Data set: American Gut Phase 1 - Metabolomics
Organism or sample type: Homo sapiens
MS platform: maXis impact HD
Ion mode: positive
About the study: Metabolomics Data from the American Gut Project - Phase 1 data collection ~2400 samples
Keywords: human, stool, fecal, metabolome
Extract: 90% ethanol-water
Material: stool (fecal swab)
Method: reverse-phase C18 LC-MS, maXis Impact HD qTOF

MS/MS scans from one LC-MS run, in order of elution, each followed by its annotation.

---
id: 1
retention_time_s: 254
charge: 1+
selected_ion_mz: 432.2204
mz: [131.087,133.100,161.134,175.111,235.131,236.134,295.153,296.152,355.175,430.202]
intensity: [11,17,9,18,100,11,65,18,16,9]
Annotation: C20H34NO9+; most likely C20H30O9 as [M+NH4]+. No structure assigned. Estimated probability 0.93.
Candidates for C20H30O9 [M+NH4]+, with the chance of each: C=C(CCOC(C)=O)CC1CC(OC(C)=O)C(OC(C)=O)C(CCOC(C)=O)O1 13% | CC(=O)OC(C)C(OC(C)=O)C(OC(C)=O)C(CCC1CCCC1=O)OC(C)=O (in silico) 3% | other 84%
Fragment ions: 133.100: C10H13+ | 175.111: C12H15O+ | 235.131: C14H19O3+ (loss of C6H15NO6) | 295.153: C16H23O5+ (loss of C4H11NO4) | 355.175: C18H27O7+ (loss of C2H7NO2)

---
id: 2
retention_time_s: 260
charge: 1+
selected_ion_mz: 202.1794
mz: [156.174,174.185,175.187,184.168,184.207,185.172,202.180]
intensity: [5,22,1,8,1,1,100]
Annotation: Composition C11H24NO2+; not identified further. Estimated probability 1.00.
Fragment ions: 156.174: C10H22N+ (loss of CH2O2) | 174.185: C10H24NO+ (loss of CO) | 184.168: C11H22NO+ (loss of H2O) | 202.180: C11H24NO2+ precursor

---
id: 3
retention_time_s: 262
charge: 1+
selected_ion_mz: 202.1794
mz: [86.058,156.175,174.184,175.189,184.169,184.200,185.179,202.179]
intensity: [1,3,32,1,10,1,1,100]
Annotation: Composition C11H24NO2+; not identified further. Estimated probability 1.00.
Fragment ions: 156.175: C10H22N+ (loss of CH2O2) | 174.184: C10H24NO+ (loss of CO) | 184.169: C11H22NO+ (loss of H2O) | 202.179: C11H24NO2+ precursor

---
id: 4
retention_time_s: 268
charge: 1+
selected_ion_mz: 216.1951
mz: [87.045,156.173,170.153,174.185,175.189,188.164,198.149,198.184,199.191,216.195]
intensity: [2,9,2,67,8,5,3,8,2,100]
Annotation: Composition C12H26NO2+; not identified further. Estimated probability 1.00.
Fragment ions: 156.173: C10H22N+ (loss of C2H4O2) | 174.185: C10H24NO+ (loss of C2H2O) | 188.164: C10H22NO2+ (loss of C2H4) | 198.184: C12H24NO+ (loss of H2O) | 216.195: C12H26NO2+ precursor

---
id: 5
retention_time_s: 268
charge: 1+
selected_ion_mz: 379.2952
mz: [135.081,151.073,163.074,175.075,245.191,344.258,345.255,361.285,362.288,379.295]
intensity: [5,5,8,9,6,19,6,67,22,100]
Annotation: C22H39N2O3+; most likely C22H38N2O3 as [M+H]+. No structure assigned. Estimated probability 0.77.
Fragment ions: 135.081: C9H11O+ | 163.074: C10H11O2+ | 175.075: C11H11O2+ | 344.258: C22H34NO2+ (loss of H2O + NH3) | 361.285: C22H37N2O2+ (loss of H2O) | 379.295: C22H39N2O3+ precursor

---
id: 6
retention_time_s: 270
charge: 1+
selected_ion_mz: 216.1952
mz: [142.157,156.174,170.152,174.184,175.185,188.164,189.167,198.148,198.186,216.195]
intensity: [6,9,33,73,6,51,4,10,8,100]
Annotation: C12H26NO2+; most likely C12H25NO2 as [M+H]+. No structure assigned. Estimated probability 0.95.
Candidates for C12H25NO2 [M+H]+, with the chance of each: CC(=O)NCCCCCCCCCCO (in silico) 15% | CCCCCCCCN(CCO)C(C)=O (in silico) 5% | other 80%
Fragment ions: 156.174: C10H22N+ (loss of C2H4O2) | 170.152: C10H20NO+ (loss of C2H6O) | 174.184: C10H24NO+ (loss of C2H2O) | 188.164: C10H22NO2+ (loss of C2H4) | 198.186: C12H24NO+ (loss of H2O) | 216.195: C12H26NO2+ precursor

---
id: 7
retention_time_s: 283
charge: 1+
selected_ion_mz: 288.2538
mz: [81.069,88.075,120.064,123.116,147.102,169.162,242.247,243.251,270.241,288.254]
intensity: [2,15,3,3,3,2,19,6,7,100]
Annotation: C16H34NO3+; most likely C16H33NO3 as [M+H]+. No structure assigned. Estimated probability 0.79.
Candidates for C16H33NO3 [M+H]+, with the chance of each: 2-(dodecylamino)-4-hydroxybutanoic acid, CCCCCCCCCCCCNC(CCO)C(=O)O 24% | Lauryl diethanolamide, CCCCCCCCCCCC(=O)N(CCO)CCO 3% | other 73%
Fragment ions: 81.069: C6H9+ | 88.075: C4H10NO+ | 120.064: C4H10NO3+ (loss of C12H24) | 123.116: C9H15+ (loss of C7H19NO3) | 147.102: C7H15O3+ (loss of C9H19N) | 242.247: C15H32NO+ (loss of CH2O2) | 270.241: C16H32NO2+ (loss of H2O) | 288.254: C16H34NO3+ precursor

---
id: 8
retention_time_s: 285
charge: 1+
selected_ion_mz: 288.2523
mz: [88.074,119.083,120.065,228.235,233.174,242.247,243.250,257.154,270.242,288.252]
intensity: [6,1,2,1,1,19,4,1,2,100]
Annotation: C16H34NO3+; most likely C16H33NO3 as [M+H]+. No structure assigned. Likely class: Carboxylic acids and derivatives. Estimated probability 0.97.
Candidates for C16H33NO3 [M+H]+, with the chance of each: 2-[dodecyl(2-hydroxyethyl)amino]acetic acid, CCCCCCCCCCCCN(CCO)CC(=O)O 12% | other 88%
Fragment ions: 88.074: C4H10NO+ | 120.065: C4H10NO3+ (loss of C12H24) | 242.247: C15H32NO+ (loss of CH2O2) | 270.242: C16H32NO2+ (loss of H2O) | 288.252: C16H34NO3+ precursor

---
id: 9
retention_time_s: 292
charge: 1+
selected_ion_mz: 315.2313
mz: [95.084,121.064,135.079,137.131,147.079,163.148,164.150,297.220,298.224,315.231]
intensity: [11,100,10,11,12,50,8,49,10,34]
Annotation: C21H31O2+; most likely C21H30O2 as [M+H]+. No structure assigned. Estimated probability 0.99.
Candidates for C21H30O2 [M+H]+, with the chance of each: CC(O)C1CCC2C3CCC4=CC(=O)C=CC4(C)C3CCC12C (in silico) 11% | CCC1(O)CCC2C3CCC4=CC(=O)C=CC4(C)C3CCC21C 6% | other 83%
Fragment ions: 95.084: C7H11+ | 121.064: C8H9O+ (loss of C13H22O) | 135.079: C9H11O+ (loss of C12H20O) | 137.131: C10H17+ (loss of C11H14O2) | 147.079: C10H11O+ (loss of C11H20O) | 163.148: C12H19+ (loss of C9H12O2) | 297.220: C21H29O+ (loss of H2O) | 315.231: C21H31O2+ precursor

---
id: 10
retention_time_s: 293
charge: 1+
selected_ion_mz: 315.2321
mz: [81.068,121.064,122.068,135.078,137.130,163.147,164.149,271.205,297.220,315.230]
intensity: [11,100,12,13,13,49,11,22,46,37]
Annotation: C21H31O2+; most likely C21H30O2 as [M+H]+. No structure assigned. Estimated probability 0.96.
Candidates for C21H30O2 [M+H]+, with the chance of each: CC(O)C1CCC2C3CCC4=CC(=O)C=CC4(C)C3CCC12C (in silico) 11% | CCC1(O)CCC2C3CCC4=CC(=O)C=CC4(C)C3CCC21C 6% | other 83%
Fragment ions: 81.068: C6H9+ | 121.064: C8H9O+ (loss of C13H22O) | 163.147: C12H19+ (loss of C9H12O2) | 271.205: C19H27O+ (loss of C2H4O) | 297.220: C21H29O+ (loss of H2O) | 315.230: C21H31O2+ precursor

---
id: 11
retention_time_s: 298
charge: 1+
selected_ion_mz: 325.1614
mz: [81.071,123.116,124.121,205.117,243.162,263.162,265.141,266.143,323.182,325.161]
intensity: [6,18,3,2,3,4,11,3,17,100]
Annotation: C15H26NaO6+; most likely C15H26O6 as [M+Na]+. No structure assigned. Estimated probability 0.95.
Candidates for C15H26O6 [M+Na]+, with the chance of each: 2,2-bis(acetyloxymethyl)heptyl acetate, CCCCCC(COC(C)=O)(COC(C)=O)COC(C)=O 8% | (3,6-diacetyloxy-2,4-dimethylheptyl) acetate, CC(=O)OCC(C)C(OC(C)=O)C(C)CC(C)OC(C)=O 8% | other 84%
Fragment ions: 81.071: C6H9+ | 123.116: C9H15+ | 205.117: C11H18NaO2+ (loss of C4H8O4) | 263.162: C14H24NaO3+ (loss of CH2O3) | 325.161: C15H26NaO6+ precursor

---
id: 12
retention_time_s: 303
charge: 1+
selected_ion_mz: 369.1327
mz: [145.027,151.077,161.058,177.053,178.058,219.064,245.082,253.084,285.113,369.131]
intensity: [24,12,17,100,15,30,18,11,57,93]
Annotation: [M+H]+ of curcumin (C21H20O6); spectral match. COc1cc(C=CC(=O)CC(=O)C=Cc2ccc(O)c(OC)c2)ccc1O Ambiguous: COc1cc(C=CC(=O)C=C(O)C=Cc2ccc(O)c(OC)c2)ccc1O fits too.
Fragment ions: 145.027: C9H5O2+ | 161.058: C10H9O2+ | 177.053: C10H9O3+ (loss of C11H12O3) | 219.064: C12H11O4+ (loss of C9H10O2) | 253.084: C16H13O3+ (loss of C5H8O3) | 285.113: C17H17O4+ (loss of C4H4O2) | 369.131: C21H21O6+ precursor

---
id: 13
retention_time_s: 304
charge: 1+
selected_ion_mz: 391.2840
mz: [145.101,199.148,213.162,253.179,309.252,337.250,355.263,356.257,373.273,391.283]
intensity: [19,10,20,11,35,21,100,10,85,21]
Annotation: Composition C24H39O4+; not identified further. Estimated probability 1.00.
Candidates for C24H38O4 [M+H]+, with the chance of each: 12-Ketolithocholic acid, CC(CCC(=O)O)C1CCC2C3CCC4CC(O)CCC4(C)C3CC(=O)C12C 10% | 3beta-Hydroxy-11-oxo-5beta-cholan-24-oic Acid, CC(CCC(=O)O)C1CCC2C3CCC4CC(O)CCC4(C)C3C(=O)CC12C 4% | 3a,7k-chenodeoxy-cholic-acid, CC(CCC(=O)O)C1CCC2C3C(=O)CC4CC(O)CCC4(C)C3CCC12C 4% | other 82%
Fragment ions: 145.101: C11H13+ | 199.148: C15H19+ (loss of C9H20O4) | 213.162: C16H21+ (loss of C8H18O4) | 253.179: C15H25O3+ (loss of C9H14O) | 337.250: C24H33O+ (loss of 3 H2O) | 355.263: C24H35O2+ (loss of 2 H2O) | 373.273: C24H37O3+ (loss of H2O) | 391.283: C24H39O4+ precursor

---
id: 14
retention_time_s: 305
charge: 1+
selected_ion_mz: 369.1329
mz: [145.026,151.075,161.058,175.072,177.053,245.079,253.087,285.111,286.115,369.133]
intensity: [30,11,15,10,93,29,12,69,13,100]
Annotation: [M+H]+ of curcumin (C21H20O6); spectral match. c1(C=CC(=O)CC(=O)C=Cc2ccc(O)c(OC)c2)ccc(O)c(OC)c1 Ambiguous: COc1ccc(C=CC(=O)CC(=O)C=Cc2cccc(O)c2OC)cc1O fits too.
Fragment ions: 151.075: C9H11O2+ | 161.058: C10H9O2+ | 177.053: C10H9O3+ (loss of C11H12O3) | 245.079: C14H13O4+ (loss of C7H8O2) | 285.111: C17H17O4+ (loss of C4H4O2) | 369.133: C21H21O6+ precursor

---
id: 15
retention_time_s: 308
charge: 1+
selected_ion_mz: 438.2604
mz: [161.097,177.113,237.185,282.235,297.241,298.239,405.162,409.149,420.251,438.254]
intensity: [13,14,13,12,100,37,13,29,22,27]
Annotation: Level 3: LPE 15:1 | C20H40NO7P | [M+H]+.
Fragment ions: 237.185: C15H25O2+ | 297.241: C18H33O3+ (loss of C2H8NO4P) | 420.251: C20H39NO6P+ (loss of H2O) | 438.254: C20H41NO7P+ precursor

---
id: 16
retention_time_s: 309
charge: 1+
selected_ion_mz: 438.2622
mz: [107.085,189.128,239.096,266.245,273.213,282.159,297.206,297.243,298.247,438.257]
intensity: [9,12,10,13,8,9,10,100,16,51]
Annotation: Level 3: LPE 15:1 | C20H40NO7P | [M+H]+.
Fragment ions: 107.085: C8H11+ | 189.128: C13H17O+ | 266.245: C17H32NO+ (loss of C3H9O6P) | 297.206: C17H29O4+ (loss of C3H12NO3P) | 297.243: C18H33O3+ (loss of C2H8NO4P) | 438.257: C20H41NO7P+ precursor

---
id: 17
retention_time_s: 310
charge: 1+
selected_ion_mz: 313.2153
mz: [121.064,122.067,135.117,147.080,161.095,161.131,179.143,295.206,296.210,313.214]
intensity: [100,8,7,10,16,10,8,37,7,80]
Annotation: C21H29O2+; most likely C21H28O2 as [M+H]+. No structure assigned. Estimated probability 0.90.
Candidates for C21H28O2 [M+H]+, with the chance of each: Delta(1)-progesterone, CC(=O)C1CCC2C3CCC4=CC(=O)C=CC4(C)C3CCC12C 48% | CCCC12CCC3C(CCC4=CC(=O)C=CC43C)C1CCC2=O 5% | 18-hydroxypregna-1,4,20-trien-3-one, C=CC1CCC2C3CCC4=CC(=O)C=CC4(C)C3CCC12CO 5% | other 42%
Fragment ions: 121.064: C8H9O+ (loss of C13H20O) | 135.117: C10H15+ (loss of C11H14O2) | 147.080: C10H11O+ (loss of C11H18O) | 161.095: C11H13O+ (loss of C10H16O) | 161.131: C12H17+ (loss of C9H12O2) | 179.143: C12H19O+ (loss of C9H10O) | 295.206: C21H27O+ (loss of H2O) | 313.214: C21H29O2+ precursor

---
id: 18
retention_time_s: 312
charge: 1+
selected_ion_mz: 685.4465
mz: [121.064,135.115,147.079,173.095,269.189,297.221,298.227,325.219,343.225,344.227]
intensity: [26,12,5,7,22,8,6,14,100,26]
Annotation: Composition C44H61O6+; not identified further. Estimated probability 0.93.
Fragment ions: 121.064: C8H9O+ | 147.079: C10H11O+ | 173.095: C12H13O+ | 269.189: C19H25O+ | 297.221: C21H29O+ | 343.225: C22H31O3+

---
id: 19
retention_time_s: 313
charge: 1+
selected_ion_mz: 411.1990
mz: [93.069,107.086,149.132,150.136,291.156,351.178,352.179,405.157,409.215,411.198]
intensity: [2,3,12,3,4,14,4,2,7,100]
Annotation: C19H32NaO8+; most likely C19H32O8 as [M+Na]+. No structure assigned. Estimated probability 0.95.
Fragment ions: 93.069: C7H9+ | 107.086: C8H11+ | 149.132: C11H17+ | 411.198: C19H32NaO8+ precursor

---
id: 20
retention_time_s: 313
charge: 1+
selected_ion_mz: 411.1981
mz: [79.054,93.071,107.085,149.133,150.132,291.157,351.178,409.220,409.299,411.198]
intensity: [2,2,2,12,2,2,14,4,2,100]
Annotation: C19H32NaO8+; most likely C19H32O8 as [M+Na]+. No structure assigned. Estimated probability 0.94.
Fragment ions: 79.054: C6H7+ | 107.085: C8H11+ | 149.133: C11H17+ | 411.198: C19H32NaO8+ precursor

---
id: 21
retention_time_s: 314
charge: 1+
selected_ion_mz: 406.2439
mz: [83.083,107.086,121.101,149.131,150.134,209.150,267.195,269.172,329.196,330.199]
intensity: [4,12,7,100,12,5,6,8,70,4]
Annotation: C19H36NO8+; most likely C19H32O8 as [M+NH4]+. No structure assigned. Estimated probability 0.96.
Fragment ions: 121.101: C9H13+ | 149.131: C11H17+ | 267.195: C16H27O3+ (loss of C3H9NO5) | 269.172: C15H25O4+ (loss of C4H11NO4) | 329.196: C17H29O6+ (loss of C2H7NO2)

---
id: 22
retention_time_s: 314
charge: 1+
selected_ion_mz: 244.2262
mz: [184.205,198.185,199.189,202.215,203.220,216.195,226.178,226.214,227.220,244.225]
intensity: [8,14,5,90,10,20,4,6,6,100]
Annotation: C14H30NO2+; most likely C14H29NO2 as [M+H]+. No structure assigned. Estimated probability 0.92.
Fragment ions: 184.205: C12H26N+ (loss of C2H4O2) | 198.185: C12H24NO+ (loss of C2H6O) | 202.215: C12H28NO+ (loss of C2H2O) | 216.195: C12H26NO2+ (loss of C2H4) | 226.214: C14H28NO+ (loss of H2O) | 244.225: C14H30NO2+ precursor

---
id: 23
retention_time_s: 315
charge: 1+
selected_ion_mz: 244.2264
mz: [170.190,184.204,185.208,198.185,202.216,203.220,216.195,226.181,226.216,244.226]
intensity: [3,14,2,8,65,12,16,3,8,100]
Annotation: Composition C14H30NO2+; not identified further. Estimated probability 1.00.
Fragment ions: 170.190: C11H24N+ (loss of C3H6O2) | 184.204: C12H26N+ (loss of C2H4O2) | 198.185: C12H24NO+ (loss of C2H6O) | 202.216: C12H28NO+ (loss of C2H2O) | 216.195: C12H26NO2+ (loss of C2H4) | 226.216: C14H28NO+ (loss of H2O) | 244.226: C14H30NO2+ precursor

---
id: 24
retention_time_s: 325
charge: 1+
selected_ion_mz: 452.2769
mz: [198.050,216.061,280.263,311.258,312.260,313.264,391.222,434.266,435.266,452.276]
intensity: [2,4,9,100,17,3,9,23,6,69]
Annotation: Level 3: LPE 16:1 | C21H42NO7P | [M+H]+.
Fragment ions: 280.263: C18H34NO+ (loss of C3H9O6P) | 311.258: C19H35O3+ (loss of C2H8NO4P) | 391.222: C19H36O6P+ (loss of C2H7NO) | 434.266: C21H41NO6P+ (loss of H2O) | 452.276: C21H43NO7P+ precursor

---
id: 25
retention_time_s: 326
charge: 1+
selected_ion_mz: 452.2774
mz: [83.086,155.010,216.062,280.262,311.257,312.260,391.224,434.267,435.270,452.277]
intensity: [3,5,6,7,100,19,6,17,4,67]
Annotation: Fragments are those of a lysophosphatidylethanolamine. Mass fits LPE 16:1, C21H42NO7P, as [M+H]+. Double-bond position and branching are not determined.
Fragment ions: 155.010: C3H8O5P+ | 216.062: C5H15NO6P+ | 280.262: C18H34NO+ (loss of C3H9O6P) | 311.257: C19H35O3+ (loss of C2H8NO4P) | 391.224: C19H36O6P+ (loss of C2H7NO) | 434.267: C21H41NO6P+ (loss of H2O) | 452.277: C21H43NO7P+ precursor

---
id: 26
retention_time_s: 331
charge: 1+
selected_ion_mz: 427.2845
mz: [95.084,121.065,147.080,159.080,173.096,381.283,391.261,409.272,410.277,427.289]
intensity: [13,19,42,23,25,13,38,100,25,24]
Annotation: Composition C27H39O4+; not identified further. Estimated probability 0.92.
Fragment ions: 95.084: C7H11+ | 121.065: C8H9O+ | 147.080: C10H11O+ | 159.080: C11H11O+ | 173.096: C12H13O+ | 391.261: C27H35O2+ (loss of 2 H2O) | 409.272: C27H37O3+ (loss of H2O)

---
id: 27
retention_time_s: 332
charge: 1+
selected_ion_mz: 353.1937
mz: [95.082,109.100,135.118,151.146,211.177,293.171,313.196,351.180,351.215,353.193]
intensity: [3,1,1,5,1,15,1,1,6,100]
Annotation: C17H30NaO6+; most likely C17H30O6 as [M+Na]+. No structure assigned. Estimated probability 0.93.
Candidates for C17H30O6 [M+Na]+, with the chance of each: (3,7-diacetyloxy-2,8-dimethylnonan-5-yl) acetate, CC(=O)OC(CC(OC(C)=O)C(C)C)CC(OC(C)=O)C(C)C 11% | 2,2-bis(acetyloxymethyl)nonyl acetate, CCCCCCCC(COC(C)=O)(COC(C)=O)COC(C)=O 11% | other 78%
Fragment ions: 109.100: C8H13+ | 293.171: C15H26NaO4+ (loss of C2H4O2) | 353.193: C17H30NaO6+ precursor

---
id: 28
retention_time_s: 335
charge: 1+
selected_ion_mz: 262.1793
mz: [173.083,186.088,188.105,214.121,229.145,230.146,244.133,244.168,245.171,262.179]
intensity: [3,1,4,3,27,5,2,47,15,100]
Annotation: C16H24NO2+; most likely C16H23NO2 as [M+H]+. No structure assigned. Estimated probability 0.94.
Fragment ions: 188.105: C12H14NO+ (loss of C4H10O) | 214.121: C14H16NO+ (loss of C2H8O) | 244.168: C16H22NO+ (loss of H2O) | 262.179: C16H24NO2+ precursor

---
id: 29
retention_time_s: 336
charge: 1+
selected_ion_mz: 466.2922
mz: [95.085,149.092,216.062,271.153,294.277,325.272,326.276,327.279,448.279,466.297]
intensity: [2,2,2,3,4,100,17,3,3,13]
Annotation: lysophosphatidylethanolamine; LPE 17:1; C22H44NO7P; [M+H]+.
Fragment ions: 325.272: C20H37O3+ (loss of C2H8NO4P)

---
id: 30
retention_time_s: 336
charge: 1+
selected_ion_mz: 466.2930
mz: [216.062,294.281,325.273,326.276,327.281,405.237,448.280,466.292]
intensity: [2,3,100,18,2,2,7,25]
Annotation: Fragments are those of a lysophosphatidylethanolamine. Mass fits LPE 17:1, C22H44NO7P, as [M+H]+.
Fragment ions: 325.273: C20H37O3+ (loss of C2H8NO4P) | 448.280: C22H43NO6P+ (loss of H2O) | 466.292: C22H45NO7P+ precursor
